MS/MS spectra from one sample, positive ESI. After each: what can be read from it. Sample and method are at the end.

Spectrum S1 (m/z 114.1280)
{"data": {"55.055": [7, "C4H7+ (C3H9N lost)"],"58.066": [1, "C3H8N+ (C4H8 lost)"],"69.071": [7, "C5H9+ (C2H7N lost)"],"70.066": [3, "C4H8N+ (C3H8 lost)"],"71.030": 1,"71.086": [2, "C5H11+ (C2H5N lost)"],"79.055": 1,"96.081": 1,"97.101": [2, "C7H13+ (NH3 lost)"],"114.128": [100, "C7H16N+ precursor"]}}
Assignment: Ion C7H16N+, likely [M+H]+ of C7H15N; structure open. Estimated probability 0.99. RT 8.6 min.
Possible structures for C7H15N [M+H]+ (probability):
- Azocane, C1CCCNCCC1 (0.10)
- 2,6-Dimethylpiperidine, CC1CCCC(C)N1 (0.04)
- hept-6-en-1-amine, C=CCCCCCN (0.03)
- N-ethenyl-3-methylbutan-1-amine, C=CNCCC(C)C (0.03)
- none of these (0.80)

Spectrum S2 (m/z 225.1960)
{"data": {"58.066": [5, "C3H8N+"],"69.045": [10, "C3H5N2+"],"91.055": [5, "C7H7+"],"93.070": [10, "C7H9+"],"95.061": [5, "C5H7N2+"],"95.086": [6, "C7H11+"],"161.970": 5,"165.055": 6,"207.185": [100, "C13H23N2+ (H2O lost)"],"208.189": 13,"225.196": [44, "C13H25N2O+ precursor"]}}
Assignment: Ion C13H25N2O+, likely [M+H]+ of C13H24N2O; structure open. Estimated probability 0.93. RT 8.6 min.
Possible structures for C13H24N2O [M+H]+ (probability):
- 1-(1H-imidazol-2-yl)decan-1-ol, CCCCCCCCCC(O)c1ncc[nH]1 (0.36)
- 1-(1H-imidazol-2-yl)decan-2-ol, CCCCCCCCC(O)Cc1ncc[nH]1 (0.12)
- CCCCCCCCCC(O)c1cnc[nH]1 (in silico) (0.04)
- none of these (0.48)

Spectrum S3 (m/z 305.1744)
{"data": {"69.071": [29, "C5H9+"],"71.050": [45, "C4H7O+"],"107.086": [28, "C8H11+"],"109.065": [26, "C7H9O+"],"109.101": [28, "C8H13+"],"111.117": [27, "C8H15+"],"113.060": [100, "C6H9O2+"],"159.117": [27, "C12H15+"],"161.096": [28, "C11H13O+"],"201.127": [63, "C14H17O+"],"203.107": [26, "C13H15O2+"],"205.122": [55, "C13H17O2+"],"229.123": [40, "C15H17O2+ (C3H8O2 lost)"],"241.159": [30, "C17H21O+ (CH2O2 + H2O lost)"],"245.154": [27, "C16H21O2+ (C2H4O2 lost)"],"259.168": 28,"287.164": [46, "C18H23O3+ (H2O lost)"],"305.177": [50, "C18H25O4+ precursor"]}}
Assignment: Ion formula C18H25O4+; adduct and structure open. Estimated probability 1.00. RT 8.6 min.

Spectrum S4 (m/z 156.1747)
{"data": {"53.040": [15, "C4H5+"],"58.066": [13, "C3H8N+ (C7H14 lost)"],"69.070": [8, "C5H9+ (C5H13N lost)"],"70.066": [11, "C4H8N+ (C6H14 lost)"],"74.097": [8, "C4H12N+ (C6H10 lost)"],"84.081": [8, "C5H10N+ (C5H12 lost)"],"95.050": 54,"95.086": 45,"100.112": [13, "C6H14N+ (C4H8 lost)"],"102.092": 15,"105.045": 18,"112.076": 9,"125.003": 23,"126.128": [100, "C8H16N+ (C2H6 lost)"],"127.131": 8,"140.143": [68, "C9H18N+ (CH4 lost)"],"141.000": 27,"141.151": 35}}
Assignment: Ion formula C10H22N+; adduct and structure open. Estimated probability 0.98. RT 8.6 min.

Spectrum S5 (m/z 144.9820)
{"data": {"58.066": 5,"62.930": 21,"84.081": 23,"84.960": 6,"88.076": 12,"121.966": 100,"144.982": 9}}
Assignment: Unassigned. RT 8.7 min.

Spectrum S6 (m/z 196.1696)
{"data": {"55.055": [35, "C4H7+"],"69.071": [35, "C5H9+"],"81.070": [31, "C6H9+"],"83.086": [41, "C6H11+"],"91.055": [26, "C7H7+"],"95.086": [33, "C7H11+"],"97.065": [24, "C6H9O+ (C6H13N lost)"],"100.076": [36, "C5H10NO+ (C7H12 lost)"],"106.992": 21,"107.086": [33, "C8H11+ (C4H11NO lost)"],"121.101": [100, "C9H13+ (C3H9NO lost)"],"125.002": 24,"139.112": [27, "C9H15O+ (C3H7N lost)"]}}
Assignment: Ion formula C12H22NO+; adduct and structure open. Estimated probability 0.98. RT 8.7 min.

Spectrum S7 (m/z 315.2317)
{"data": {"69.071": [11, "C5H9+"],"81.071": [32, "C6H9+"],"93.070": [49, "C7H9+"],"107.086": [17, "C8H11+"],"109.102": [19, "C8H13+"],"123.117": [14, "C9H15+"],"135.117": [59, "C10H15+"],"181.122": [19, "C11H17O2+"],"193.122": [89, "C12H17O2+"],"194.126": 12,"207.138": [14, "C13H19O2+"],"221.153": [10, "C14H21O2+ (C7H10 lost)"],"231.138": [12, "C15H19O2+ (C6H12 lost)"],"233.153": [19, "C15H21O2+ (C6H10 lost)"],"235.169": [23, "C15H23O2+ (C6H8 lost)"],"247.169": [10, "C16H23O2+ (C5H8 lost)"],"259.169": [43, "C17H23O2+ (C4H8 lost)"],"315.232": [100, "C21H31O2+ precursor"]}}
Assignment: Ion C21H31O2+, likely [M+H]+ of C21H30O2; structure open. Estimated probability 0.95. RT 8.7 min.
Possible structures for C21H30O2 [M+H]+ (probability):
- delta9-Tetrahydrocannabinol, CCCCCc1cc(O)c2c(c1)OC(C)(C)C1CCC(C)=CC21 (0.21)
- Cannabidiol, C=C(C)C1CCC(C)=CC1c1c(O)cc(CCCCC)cc1O (0.19)
- Isotetrahydrocannabinol, C=C(C)C1CCC2(C)CC1c1c(O)cc(CCCCC)cc1O2 (0.04)
- C=C(C)C1CCC=C(C)C1c1c(O)cc(CCCCC)cc1O (0.04)
- CC=CC1CCC(C)=CC1c1c(O)cc(CCCCC)cc1O (0.04)
- none of these (0.48)

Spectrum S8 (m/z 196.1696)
{"data": {"69.070": [1, "C5H9+"],"81.070": [1, "C6H9+"],"84.045": [1, "C4H6NO+"],"95.086": [2, "C7H11+"],"196.170": [100, "C12H22NO+ precursor"]}}
Assignment: Ion formula C12H22NO+; adduct and structure open. Estimated probability 1.00. RT 8.7 min.

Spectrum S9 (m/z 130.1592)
{"data": {"53.003": 2,"57.071": [25, "C4H9+ (C4H11N lost)"],"58.066": [6, "C3H8N+ (C5H12 lost)"],"72.081": [6, "C4H10N+ (C4H10 lost)"],"74.097": [4, "C4H12N+ (C4H8 lost)"],"85.102": [47, "C6H13+ (C2H7N lost)"],"103.087": 8,"130.159": [100, "C8H20N+ precursor"]}}
Assignment: Ion formula C8H20N+; adduct and structure open. Class: Organonitrogen compounds. Estimated probability 0.97. RT 8.7 min.

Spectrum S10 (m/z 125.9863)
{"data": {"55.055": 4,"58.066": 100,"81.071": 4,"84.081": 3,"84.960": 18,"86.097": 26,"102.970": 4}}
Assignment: Unknown. RT 8.7 min.

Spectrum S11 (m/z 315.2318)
{"data": {"69.071": [11, "C5H9+"],"81.070": [29, "C6H9+"],"93.070": [59, "C7H9+"],"107.086": [18, "C8H11+"],"109.101": [18, "C8H13+"],"123.044": [9, "C7H7O2+"],"123.117": [10, "C9H15+"],"135.117": [53, "C10H15+"],"181.122": [16, "C11H17O2+"],"193.122": [100, "C12H17O2+"],"194.126": 13,"207.139": [12, "C13H19O2+"],"221.153": [13, "C14H21O2+ (C7H10 lost)"],"231.137": [9, "C15H19O2+ (C6H12 lost)"],"233.153": [16, "C15H21O2+ (C6H10 lost)"],"235.169": [20, "C15H23O2+ (C6H8 lost)"],"259.169": [43, "C17H23O2+ (C4H8 lost)"],"315.232": [74, "C21H31O2+ precursor"]}}
Assignment: Ion C21H31O2+, likely [M+H]+ of C21H30O2; structure open. Estimated probability 0.95. RT 8.7 min.
Possible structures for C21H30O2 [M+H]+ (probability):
- delta9-Tetrahydrocannabinol, CCCCCc1cc(O)c2c(c1)OC(C)(C)C1CCC(C)=CC21 (0.21)
- Cannabidiol, C=C(C)C1CCC(C)=CC1c1c(O)cc(CCCCC)cc1O (0.19)
- Isotetrahydrocannabinol, C=C(C)C1CCC2(C)CC1c1c(O)cc(CCCCC)cc1O2 (0.04)
- C=C(C)C1CCC=C(C)C1c1c(O)cc(CCCCC)cc1O (0.04)
- CC=CC1CCC(C)=CC1c1c(O)cc(CCCCC)cc1O (0.04)
- none of these (0.48)

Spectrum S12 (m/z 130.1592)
{"data": {"53.003": 1,"57.071": [25, "C4H9+ (C4H11N lost)"],"58.066": [9, "C3H8N+ (C5H12 lost)"],"72.082": [8, "C4H10N+ (C4H10 lost)"],"74.097": [4, "C4H12N+ (C4H8 lost)"],"75.056": 1,"85.102": [42, "C6H13+ (C2H7N lost)"],"86.097": [2, "C5H12N+ (C3H8 lost)"],"86.105": 2,"103.087": 8,"130.159": [100, "C8H20N+ precursor"]}}
Assignment: Ion formula C8H20N+; adduct and structure open. Class: Organonitrogen compounds. Estimated probability 0.97. RT 8.7 min.

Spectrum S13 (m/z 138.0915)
{"data": {"55.055": [5, "C4H7+ (C4H5NO lost)"],"56.966": 26,"69.046": 18,"81.070": [10, "C6H9+ (C2H3NO lost)"],"93.070": [7, "C7H9+ (CH3NO lost)"],"95.086": [14, "C7H11+ (HNCO lost)"],"97.065": [9, "C6H9O+ (C2H3N lost)"],"98.097": 5,"109.053": [67, "C6H7NO+•"],"110.060": [100, "C6H8NO+ (C2H4 lost)"],"111.064": 5,"121.040": 23,"121.065": [6, "C8H9O+ (NH3 lost)"],"138.091": [51, "C8H12NO+ precursor"]}}
Assignment: Ion C8H12NO+, likely [M+H]+ of C8H11NO; structure open. Estimated probability 0.94. RT 8.8 min.
Possible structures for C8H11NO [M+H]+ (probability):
- 4-(ethylamino)phenol, CCNc1ccc(O)cc1 (0.15)
- none of these (0.85)

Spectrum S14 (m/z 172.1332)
{"data": {"55.055": [7, "C4H7+"],"58.066": 18,"59.050": [7, "C3H7O+"],"67.055": [50, "C5H7+"],"72.045": 8,"74.061": 55,"83.086": [11, "C6H11+ (C3H7NO2 lost)"],"86.061": 10,"89.071": 13,"95.086": [8, "C7H11+ (C2H7NO2 lost)"],"99.081": [22, "C6H11O+ (C3H7NO lost)"],"100.112": 41,"109.101": [100, "C8H13+ (CH5NO2 lost)"],"110.105": 8,"126.092": 15,"137.096": [7, "C9H13O+ (H2O + NH3 lost)"],"155.106": [12, "C9H15O2+ (NH3 lost)"],"172.133": [7, "C9H18NO2+ precursor"]}}
Assignment: Ion formula C9H18NO2+; adduct and structure open. Estimated probability 1.00. RT 8.8 min.

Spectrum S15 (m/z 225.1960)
{"data": {"58.066": [5, "C3H8N+"],"69.045": [9, "C3H5N2+"],"81.071": [5, "C6H9+"],"93.070": [8, "C7H9+"],"95.061": [4, "C5H7N2+"],"95.086": [5, "C7H11+"],"107.086": [6, "C8H11+"],"165.054": 5,"207.185": [100, "C13H23N2+ (H2O lost)"],"208.189": 13,"225.196": [52, "C13H25N2O+ precursor"]}}
Assignment: Ion C13H25N2O+, likely [M+H]+ of C13H24N2O; structure open. Estimated probability 0.93. RT 8.8 min.
Possible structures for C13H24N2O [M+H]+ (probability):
- 1-(1H-imidazol-2-yl)decan-1-ol, CCCCCCCCCC(O)c1ncc[nH]1 (0.36)
- 1-(1H-imidazol-2-yl)decan-2-ol, CCCCCCCCC(O)Cc1ncc[nH]1 (0.12)
- CCCCCCCCCC(O)c1cnc[nH]1 (in silico) (0.04)
- none of these (0.48)

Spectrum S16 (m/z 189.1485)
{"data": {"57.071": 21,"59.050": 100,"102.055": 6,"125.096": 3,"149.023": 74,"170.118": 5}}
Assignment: No confident match or formula. RT 8.8 min.

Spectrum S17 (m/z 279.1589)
{"data": {"57.071": [14, "C4H9+"],"73.066": [13, "C4H9O+"],"81.070": [4, "C6H9+"],"149.023": [100, "C8H5O3+"],"150.027": 9,"219.056": 8,"219.138": 3,"246.112": 14,"247.116": 4,"260.127": 3}}
Assignment: Ion C16H23O4+, likely [M+H]+ of C16H22O4; structure open. Class: Benzene and substituted derivatives. Estimated probability 0.91. RT 8.8 min.
Possible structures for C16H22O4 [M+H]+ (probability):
- Dibutyl phthalate, CCCCOC(=O)c1ccccc1C(=O)OCCCC (0.19)
- Diisobutyl phthalate, CC(C)COC(=O)c1ccccc1C(=O)OCC(C)C (0.06)
- Octyl hydrogen phthalate, CCCCCCCCOC(=O)c1ccccc1C(=O)O (0.04)
- none of these (0.71)

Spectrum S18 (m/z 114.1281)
{"data": {"55.055": [7, "C4H7+ (C3H9N lost)"],"58.066": [1, "C3H8N+ (C4H8 lost)"],"69.071": [8, "C5H9+ (C2H7N lost)"],"70.066": [2, "C4H8N+ (C3H8 lost)"],"71.030": 1,"71.086": [2, "C5H11+ (C2H5N lost)"],"79.055": 2,"86.060": 1,"96.081": 1,"97.102": [3, "C7H13+ (NH3 lost)"],"114.128": [100, "C7H16N+ precursor"]}}
Assignment: Ion C7H16N+, likely [M+H]+ of C7H15N; structure open. Estimated probability 0.99. RT 8.8 min.
Possible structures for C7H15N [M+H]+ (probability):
- Azocane, C1CCCNCCC1 (0.10)
- 2,6-Dimethylpiperidine, CC1CCCC(C)N1 (0.04)
- hept-6-en-1-amine, C=CCCCCCN (0.03)
- N-ethenyl-3-methylbutan-1-amine, C=CNCCC(C)C (0.03)
- none of these (0.80)

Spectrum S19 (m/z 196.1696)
{"data": {"55.055": [26, "C4H7+"],"57.071": [41, "C4H9+"],"67.055": [23, "C5H7+"],"69.071": [100, "C5H9+"],"74.097": [51, "C4H12N+"],"79.055": [25, "C6H7+"],"83.086": [94, "C6H11+"],"91.054": [38, "C7H7+"],"95.086": [55, "C7H11+"],"96.089": 29,"97.102": [26, "C7H13+ (C5H9NO lost)"],"100.076": [31, "C5H10NO+ (C7H12 lost)"],"106.992": 38,"107.085": [29, "C8H11+ (C4H11NO lost)"],"125.003": 32,"158.154": [31, "C9H20NO+ (C3H2 lost)"],"160.093": 30,"173.786": 32}}
Assignment: Ion formula C12H22NO+; adduct and structure open. Estimated probability 0.92. RT 8.8 min.

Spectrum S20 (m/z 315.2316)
{"data": {"69.071": [10, "C5H9+"],"81.071": [29, "C6H9+"],"93.070": [53, "C7H9+"],"107.086": [17, "C8H11+"],"109.101": [21, "C8H13+"],"123.044": [9, "C7H7O2+"],"123.117": [14, "C9H15+"],"135.117": [60, "C10H15+"],"181.122": [19, "C11H17O2+"],"193.122": [91, "C12H17O2+"],"194.126": 11,"207.138": [12, "C13H19O2+"],"221.153": [17, "C14H21O2+ (C7H10 lost)"],"233.153": [20, "C15H21O2+ (C6H10 lost)"],"235.169": [27, "C15H23O2+ (C6H8 lost)"],"247.170": [8, "C16H23O2+ (C5H8 lost)"],"259.169": [46, "C17H23O2+ (C4H8 lost)"],"315.232": [100, "C21H31O2+ precursor"]}}
Assignment: Ion C21H31O2+, likely [M+H]+ of C21H30O2; structure open. Estimated probability 0.95. RT 8.8 min.
Possible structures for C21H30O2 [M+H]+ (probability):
- delta9-Tetrahydrocannabinol, CCCCCc1cc(O)c2c(c1)OC(C)(C)C1CCC(C)=CC21 (0.21)
- Cannabidiol, C=C(C)C1CCC(C)=CC1c1c(O)cc(CCCCC)cc1O (0.19)
- Isotetrahydrocannabinol, C=C(C)C1CCC2(C)CC1c1c(O)cc(CCCCC)cc1O2 (0.04)
- C=C(C)C1CCC=C(C)C1c1c(O)cc(CCCCC)cc1O (0.04)
- CC=CC1CCC(C)=CC1c1c(O)cc(CCCCC)cc1O (0.04)
- none of these (0.48)

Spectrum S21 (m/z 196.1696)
{"data": {"81.070": [1, "C6H9+"],"84.045": [1, "C4H6NO+"],"95.086": [1, "C7H11+"],"196.170": [100, "C12H22NO+ precursor"]}}
Assignment: Ion formula C12H22NO+; adduct and structure open. Estimated probability 1.00. RT 8.8 min.

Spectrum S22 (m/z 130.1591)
{"data": {"57.071": [24, "C4H9+ (C4H11N lost)"],"58.066": [6, "C3H8N+ (C5H12 lost)"],"72.081": [6, "C4H10N+ (C4H10 lost)"],"74.097": [2, "C4H12N+ (C4H8 lost)"],"75.056": 1,"85.102": [37, "C6H13+ (C2H7N lost)"],"86.105": 1,"103.087": 6,"130.159": [100, "C8H20N+ precursor"]}}
Assignment: Ion formula C8H20N+; adduct and structure open. Class: Organonitrogen compounds. Estimated probability 0.97. RT 8.8 min.

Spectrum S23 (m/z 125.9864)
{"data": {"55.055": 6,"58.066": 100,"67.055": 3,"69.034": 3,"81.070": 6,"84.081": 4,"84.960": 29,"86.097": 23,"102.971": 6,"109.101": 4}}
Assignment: Not annotated. RT 8.9 min.

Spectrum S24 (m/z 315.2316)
{"data": {"81.070": [34, "C6H9+"],"93.070": [56, "C7H9+"],"107.086": [13, "C8H11+"],"109.101": [21, "C8H13+"],"123.117": [14, "C9H15+"],"135.117": [60, "C10H15+"],"181.122": [19, "C11H17O2+"],"193.122": [100, "C12H17O2+"],"194.126": 17,"207.137": [14, "C13H19O2+"],"221.153": [16, "C14H21O2+ (C7H10 lost)"],"231.138": [10, "C15H19O2+ (C6H12 lost)"],"233.153": [19, "C15H21O2+ (C6H10 lost)"],"235.169": [23, "C15H23O2+ (C6H8 lost)"],"247.169": [10, "C16H23O2+ (C5H8 lost)"],"259.169": [43, "C17H23O2+ (C4H8 lost)"],"260.173": 13,"315.231": [84, "C21H31O2+ precursor"]}}
Assignment: Ion C21H31O2+, likely [M+H]+ of C21H30O2; structure open. Estimated probability 0.95. RT 8.9 min.
Possible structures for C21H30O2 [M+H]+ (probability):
- delta9-Tetrahydrocannabinol, CCCCCc1cc(O)c2c(c1)OC(C)(C)C1CCC(C)=CC21 (0.21)
- Cannabidiol, C=C(C)C1CCC(C)=CC1c1c(O)cc(CCCCC)cc1O (0.19)
- Isotetrahydrocannabinol, C=C(C)C1CCC2(C)CC1c1c(O)cc(CCCCC)cc1O2 (0.04)
- C=C(C)C1CCC=C(C)C1c1c(O)cc(CCCCC)cc1O (0.04)
- CC=CC1CCC(C)=CC1c1c(O)cc(CCCCC)cc1O (0.04)
- none of these (0.48)

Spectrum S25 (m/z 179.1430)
{"data": {"56.966": 9,"80.050": 3,"81.070": [4, "C6H9+ (C6H10O lost)"],"93.070": [8, "C7H9+ (C5H10O lost)"],"97.992": 4,"105.070": [7, "C8H9+ (C4H10O lost)"],"119.086": [54, "C9H11+ (C3H8O lost)"],"120.089": 4,"121.101": [100, "C9H13+ (C3H6O lost)"],"122.105": 10,"133.102": [6, "C10H13+ (C2H6O lost)"],"139.123": 5,"150.027": 4,"161.132": [22, "C12H17+ (H2O lost)"],"179.143": [23, "C12H19O+ precursor"]}}
Assignment: Ion formula C12H19O+; adduct and structure open. Estimated probability 1.00. RT 8.9 min.

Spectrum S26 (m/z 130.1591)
{"data": {"57.071": [28, "C4H9+ (C4H11N lost)"],"58.066": [9, "C3H8N+ (C5H12 lost)"],"58.074": 2,"72.081": [10, "C4H10N+ (C4H10 lost)"],"74.097": [6, "C4H12N+ (C4H8 lost)"],"75.056": 2,"85.102": [44, "C6H13+ (C2H7N lost)"],"86.097": 1,"86.105": 4,"103.087": 8,"130.159": [100, "C8H20N+ precursor"]}}
Assignment: Ion formula C8H20N+; adduct and structure open. Class: Organonitrogen compounds. Estimated probability 0.97. RT 8.9 min.

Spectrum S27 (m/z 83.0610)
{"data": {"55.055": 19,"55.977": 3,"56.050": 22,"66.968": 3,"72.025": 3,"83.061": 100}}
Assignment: Not annotated. RT 8.9 min.

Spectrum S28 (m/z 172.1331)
{"data": {"55.055": [7, "C4H7+"],"58.066": 16,"59.050": [9, "C3H7O+"],"67.055": [51, "C5H7+"],"72.045": 8,"74.061": 58,"81.070": [6, "C6H9+ (C3H9NO2 lost)"],"83.086": [12, "C6H11+ (C3H7NO2 lost)"],"86.061": 11,"89.072": 12,"99.081": [21, "C6H11O+ (C3H7NO lost)"],"100.112": 37,"109.101": [100, "C8H13+ (CH5NO2 lost)"],"110.105": 8,"126.091": 18,"130.159": 6,"155.107": [10, "C9H15O2+ (NH3 lost)"],"172.133": [8, "C9H18NO2+ precursor"]}}
Assignment: Ion formula C9H18NO2+; adduct and structure open. Estimated probability 1.00. RT 8.9 min.

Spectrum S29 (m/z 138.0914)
{"data": {"55.055": [6, "C4H7+ (C4H5NO lost)"],"56.966": 29,"67.055": 4,"69.045": 20,"81.070": [16, "C6H9+ (C2H3NO lost)"],"93.070": [12, "C7H9+ (CH3NO lost)"],"95.086": [20, "C7H11+ (HNCO lost)"],"97.065": [8, "C6H9O+ (C2H3N lost)"],"98.097": 3,"109.053": [70, "C6H7NO+•"],"110.060": [100, "C6H8NO+ (C2H4 lost)"],"111.064": 6,"121.040": 27,"121.065": 4,"138.091": [62, "C8H12NO+ precursor"]}}
Assignment: Ion C8H12NO+, likely [M+H]+ of C8H11NO; structure open. Estimated probability 0.94. RT 8.9 min.
Possible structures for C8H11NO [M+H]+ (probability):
- 4-(ethylamino)phenol, CCNc1ccc(O)cc1 (0.15)
- none of these (0.85)

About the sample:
Study organism: Water
Method: in-house method, reversed-phase LC-HRMS
Material: river water passive sampler extract
Tags: Network
MassIVE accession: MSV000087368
